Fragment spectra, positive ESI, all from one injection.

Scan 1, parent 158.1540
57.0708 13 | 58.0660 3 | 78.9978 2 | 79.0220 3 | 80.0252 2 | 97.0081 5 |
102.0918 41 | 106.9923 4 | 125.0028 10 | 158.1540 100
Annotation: Ion C9H20NO+, likely [M+H]+ of C9H19NO; structure open. (p = 0.93). Elutes at 3.1 min.

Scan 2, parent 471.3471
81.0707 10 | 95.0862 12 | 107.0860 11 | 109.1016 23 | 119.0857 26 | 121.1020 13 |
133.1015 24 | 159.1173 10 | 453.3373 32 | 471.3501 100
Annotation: Ion formula C30H47O4+; adduct and structure open. (p = 1.00). Elutes at 4.0 min.

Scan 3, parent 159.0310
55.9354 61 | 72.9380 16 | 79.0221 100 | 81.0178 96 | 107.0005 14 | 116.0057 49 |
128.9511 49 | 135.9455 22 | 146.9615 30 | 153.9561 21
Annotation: No confident match or formula. Elutes at 1.5 min.

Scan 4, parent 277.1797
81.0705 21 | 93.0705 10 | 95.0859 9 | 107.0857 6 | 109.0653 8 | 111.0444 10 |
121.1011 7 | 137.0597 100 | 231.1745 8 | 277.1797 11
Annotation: Ion formula C17H25O3+; adduct and structure open. (p = 1.00). Elutes at 3.4 min.

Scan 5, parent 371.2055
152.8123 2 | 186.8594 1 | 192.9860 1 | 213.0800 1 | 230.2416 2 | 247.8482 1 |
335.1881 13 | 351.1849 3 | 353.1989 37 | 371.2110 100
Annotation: No confident match or formula. Elutes at 2.8 min.

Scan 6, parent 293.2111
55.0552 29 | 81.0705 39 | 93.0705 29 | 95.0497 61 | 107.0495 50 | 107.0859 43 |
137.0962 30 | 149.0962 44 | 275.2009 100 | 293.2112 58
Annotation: Ion formula C18H29O3+; adduct and structure open. (p = 1.00). Elutes at 3.6 min.

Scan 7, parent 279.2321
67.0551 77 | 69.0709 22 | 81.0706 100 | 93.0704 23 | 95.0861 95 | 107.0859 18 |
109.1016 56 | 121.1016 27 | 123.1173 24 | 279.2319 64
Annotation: Ion formula C18H31O2+; adduct and structure open. (p = 1.00). Elutes at 3.7 min.

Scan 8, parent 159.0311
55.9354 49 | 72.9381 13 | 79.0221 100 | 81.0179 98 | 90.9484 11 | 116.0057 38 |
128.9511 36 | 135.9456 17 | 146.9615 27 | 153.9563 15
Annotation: Unassigned. Elutes at 1.3 min.

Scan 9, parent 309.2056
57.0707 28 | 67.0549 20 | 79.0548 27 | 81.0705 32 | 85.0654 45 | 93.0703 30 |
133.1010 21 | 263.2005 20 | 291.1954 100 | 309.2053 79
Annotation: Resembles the [M+H-2H2O]+ spectrum of FA 18:2;O3 (m/z 293.2111); the precursor differs by +O. Ion formula C18H29O4+. The scaffold is a hypothesis. Elutes at 3.8 min.

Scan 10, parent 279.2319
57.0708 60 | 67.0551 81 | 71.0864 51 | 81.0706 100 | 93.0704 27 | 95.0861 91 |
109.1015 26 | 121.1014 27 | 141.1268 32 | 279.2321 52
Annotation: Ion formula C18H31O2+; adduct and structure open. (p = 1.00). Elutes at 4.1 min.

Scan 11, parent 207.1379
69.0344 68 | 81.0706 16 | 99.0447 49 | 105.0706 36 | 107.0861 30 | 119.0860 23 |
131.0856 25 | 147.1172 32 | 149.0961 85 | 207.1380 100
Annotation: Ion formula C13H19O2+; adduct and structure open. (p = 1.00). Elutes at 2.3 min.

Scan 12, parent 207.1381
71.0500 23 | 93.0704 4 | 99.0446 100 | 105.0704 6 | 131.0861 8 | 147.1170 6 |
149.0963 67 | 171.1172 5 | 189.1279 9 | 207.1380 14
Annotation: Ion formula C13H19O2+; adduct and structure open. (p = 0.99). Elutes at 2.2 min.

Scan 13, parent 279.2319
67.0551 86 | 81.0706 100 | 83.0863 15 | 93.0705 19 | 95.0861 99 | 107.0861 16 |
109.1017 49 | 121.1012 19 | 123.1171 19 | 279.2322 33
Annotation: Ion formula C18H31O2+; adduct and structure open. (p = 1.00). Elutes at 3.3 min.

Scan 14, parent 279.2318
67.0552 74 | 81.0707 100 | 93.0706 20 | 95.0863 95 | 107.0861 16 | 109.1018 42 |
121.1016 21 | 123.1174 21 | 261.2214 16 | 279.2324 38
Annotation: Ion formula C18H31O2+; adduct and structure open. (p = 1.00). Elutes at 3.6 min.

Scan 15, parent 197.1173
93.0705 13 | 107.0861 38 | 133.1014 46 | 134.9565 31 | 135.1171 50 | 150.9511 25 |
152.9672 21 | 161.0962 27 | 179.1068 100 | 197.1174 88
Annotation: C11H16O3, [M+H]+: Loliolide or an isomer (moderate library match). CC1(C)CC(O)CC2(C)OC(=O)C=C12. Elutes at 1.7 min.

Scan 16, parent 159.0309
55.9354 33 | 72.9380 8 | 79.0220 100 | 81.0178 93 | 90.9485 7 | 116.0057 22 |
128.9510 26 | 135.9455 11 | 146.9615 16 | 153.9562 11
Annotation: No confident match or formula. Elutes at 1.2 min.

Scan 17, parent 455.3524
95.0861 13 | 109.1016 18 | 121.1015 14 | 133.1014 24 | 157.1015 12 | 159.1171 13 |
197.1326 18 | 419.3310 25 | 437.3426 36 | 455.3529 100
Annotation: Ion formula C30H47O3+; adduct and structure open. (p = 1.00). Elutes at 4.0 min.

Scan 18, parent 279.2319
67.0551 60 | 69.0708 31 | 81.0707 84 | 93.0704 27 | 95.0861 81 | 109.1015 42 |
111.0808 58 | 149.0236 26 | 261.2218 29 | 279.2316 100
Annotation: Ion formula C18H31O2+; adduct and structure open. (p = 1.00). Elutes at 3.5 min.

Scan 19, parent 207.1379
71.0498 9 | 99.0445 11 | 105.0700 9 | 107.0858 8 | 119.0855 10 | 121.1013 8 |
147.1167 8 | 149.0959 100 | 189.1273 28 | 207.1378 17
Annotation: Ion formula C13H19O2+; adduct and structure open. (p = 1.00). Elutes at 2.6 min.

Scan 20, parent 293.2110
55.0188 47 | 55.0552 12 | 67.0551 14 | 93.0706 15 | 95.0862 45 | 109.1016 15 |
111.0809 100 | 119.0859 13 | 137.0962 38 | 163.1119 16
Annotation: Ion formula C18H29O3+; adduct and structure open. (p = 1.00). Elutes at 3.7 min.

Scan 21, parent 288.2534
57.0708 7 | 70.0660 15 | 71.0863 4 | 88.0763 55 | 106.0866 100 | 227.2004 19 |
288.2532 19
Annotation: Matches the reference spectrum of Lauryl diethanolamide. Formula C16H33NO3, ion [M+H]+, structure CCCCCCCCCCCC(=O)N(CCO)CCO. Branching and double-bond position are not determined by this spectrum. Elutes at 4.1 min.

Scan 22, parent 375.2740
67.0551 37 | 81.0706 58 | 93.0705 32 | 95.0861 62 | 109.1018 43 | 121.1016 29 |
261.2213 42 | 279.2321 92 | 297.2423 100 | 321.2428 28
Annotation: Ion C20H39O6+, likely [M+H]+ of C20H38O6; structure open. (p = 0.99). Elutes at 3.6 min.

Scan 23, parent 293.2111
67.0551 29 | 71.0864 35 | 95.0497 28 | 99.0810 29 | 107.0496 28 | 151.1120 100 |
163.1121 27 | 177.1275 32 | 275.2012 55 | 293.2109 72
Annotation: Ion formula C18H29O3+; adduct and structure open. (p = 1.00). Elutes at 3.6 min.

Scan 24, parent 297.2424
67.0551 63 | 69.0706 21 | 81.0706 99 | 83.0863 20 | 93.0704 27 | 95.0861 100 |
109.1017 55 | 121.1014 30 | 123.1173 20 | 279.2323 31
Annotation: Ion formula C18H33O3+; adduct and structure open. (p = 1.00) Co-elutes with scan 22, which gives this ion as a fragment: possibly formed in the source. Elutes at 3.6 min.

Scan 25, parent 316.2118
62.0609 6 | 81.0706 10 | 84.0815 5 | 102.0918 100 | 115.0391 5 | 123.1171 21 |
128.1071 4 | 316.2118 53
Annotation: Ion C16H30NO5+, likely [M+H]+ of C16H29NO5; structure open. (p = 0.91). Elutes at 1.1 min.
Chance of each structure for C16H29NO5 [M+H]+: COC(=O)CCC(=O)OCCN1C(C)(C)CC(O)CC1(C)C, p=0.11; CC1(C)CC(OC(=O)CCCC(=O)O)CC(C)(C)N1CCO (in silico), p=0.03; COC(=O)CCC(=O)OC1CC(C)(C)N(CCO)C(C)(C)C1 (in silico), p=0.03; something else, p=0.83

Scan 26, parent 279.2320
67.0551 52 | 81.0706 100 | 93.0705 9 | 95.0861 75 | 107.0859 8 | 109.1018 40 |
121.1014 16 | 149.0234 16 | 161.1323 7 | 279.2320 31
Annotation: Ion formula C18H31O2+; adduct and structure open. (p = 1.00). Elutes at 3.2 min.

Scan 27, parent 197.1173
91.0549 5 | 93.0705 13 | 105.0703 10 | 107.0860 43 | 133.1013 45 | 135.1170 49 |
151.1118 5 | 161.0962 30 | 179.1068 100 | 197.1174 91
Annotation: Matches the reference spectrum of Loliolide. Formula C11H16O3, ion [M+H]+, structure CC1(C)CC(O)CC2(C)OC(=O)C=C12. Elutes at 1.7 min.

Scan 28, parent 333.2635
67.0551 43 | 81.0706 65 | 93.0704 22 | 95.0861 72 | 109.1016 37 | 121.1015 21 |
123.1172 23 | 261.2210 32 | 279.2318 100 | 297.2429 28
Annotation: Ion C18H37O5+, likely [M+H]+ of C18H36O5; structure open. (p = 0.98). Elutes at 2.8 min.
Chance of each structure for C18H36O5 [M+H]+: CCCCCC(O)C(O)CC(O)CCCCCCCCC(=O)O (in silico), p=0.05; 9,10,13-trihydroxystearic acid, CCCCCC(O)CCC(O)C(O)CCCCCCCC(=O)O, p=0.04; 9,12,13-trihydroxyoctadecanoic acid, CCCCCC(O)C(O)CCC(O)CCCCCCCC(=O)O (in silico), p=0.03; something else, p=0.88

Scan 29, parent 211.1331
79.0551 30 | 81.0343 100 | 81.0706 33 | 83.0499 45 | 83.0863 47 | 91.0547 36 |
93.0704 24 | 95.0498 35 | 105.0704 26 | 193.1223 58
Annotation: Level 3: related to the [M+H-H2O]+ ion of Dodecanedioic acid, O=C(O)CCCCCCCCCCC(=O)O, with -H2 (-2.0157 Da). Ion formula C12H19O3+. Treat the relationship as a lead only. Elutes at 4.1 min.

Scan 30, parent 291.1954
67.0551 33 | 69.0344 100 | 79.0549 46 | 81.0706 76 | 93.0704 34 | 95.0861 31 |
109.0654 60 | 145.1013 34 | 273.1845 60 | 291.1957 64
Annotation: Ion formula C18H27O3+; adduct and structure open. (p = 1.00). Elutes at 3.5 min.

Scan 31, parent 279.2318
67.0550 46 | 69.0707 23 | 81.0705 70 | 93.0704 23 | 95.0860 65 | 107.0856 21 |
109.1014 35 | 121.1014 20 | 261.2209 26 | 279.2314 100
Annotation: Ion formula C18H31O2+; adduct and structure open. Likely class: Fatty Acyls. (p = 1.00). Elutes at 3.6 min.

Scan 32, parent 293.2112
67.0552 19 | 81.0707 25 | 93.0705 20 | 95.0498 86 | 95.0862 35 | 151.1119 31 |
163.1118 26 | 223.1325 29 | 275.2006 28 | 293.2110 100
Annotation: Ion formula C18H29O3+; adduct and structure open. (p = 1.00). Elutes at 3.7 min.

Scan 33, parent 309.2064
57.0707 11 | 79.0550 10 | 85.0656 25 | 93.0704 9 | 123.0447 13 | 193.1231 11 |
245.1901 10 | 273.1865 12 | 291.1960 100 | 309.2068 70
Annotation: Ion formula C18H29O4+; adduct and structure open. (p = 0.98). Elutes at 3.9 min.

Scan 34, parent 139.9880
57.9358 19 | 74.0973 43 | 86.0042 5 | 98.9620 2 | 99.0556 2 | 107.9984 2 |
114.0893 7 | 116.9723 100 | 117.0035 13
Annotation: No annotation. Elutes at 3.2 min.

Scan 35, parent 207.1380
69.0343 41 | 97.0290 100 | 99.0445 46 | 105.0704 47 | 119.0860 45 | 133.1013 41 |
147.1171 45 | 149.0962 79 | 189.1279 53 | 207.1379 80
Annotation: Ion formula C13H19O2+; adduct and structure open. (p = 1.00). Elutes at 2.2 min.

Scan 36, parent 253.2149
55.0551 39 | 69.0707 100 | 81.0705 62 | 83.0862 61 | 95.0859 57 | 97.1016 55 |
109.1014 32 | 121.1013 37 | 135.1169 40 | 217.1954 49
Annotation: Ion formula C16H29O2+; adduct and structure open. Likely class: Fatty Acyls. (p = 1.00). Elutes at 3.0 min.

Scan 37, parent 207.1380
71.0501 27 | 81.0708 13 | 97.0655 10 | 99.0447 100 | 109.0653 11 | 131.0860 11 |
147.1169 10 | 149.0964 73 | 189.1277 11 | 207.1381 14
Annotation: Ion formula C13H19O2+; adduct and structure open. (p = 0.99). Elutes at 2.4 min.

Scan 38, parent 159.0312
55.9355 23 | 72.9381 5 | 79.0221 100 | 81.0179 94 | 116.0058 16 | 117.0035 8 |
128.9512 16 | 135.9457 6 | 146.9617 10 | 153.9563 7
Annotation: No confident match or formula. Elutes at 1.1 min.

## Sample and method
Organism: Euonymus indicus
Instrument: Q Exactive
Preparation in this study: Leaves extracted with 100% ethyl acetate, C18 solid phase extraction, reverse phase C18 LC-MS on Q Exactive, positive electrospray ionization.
Extract: ethyl acetate (100%)
Material: leaves
Method: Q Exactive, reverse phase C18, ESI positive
Project: sdiv ecometabolomics toydataset
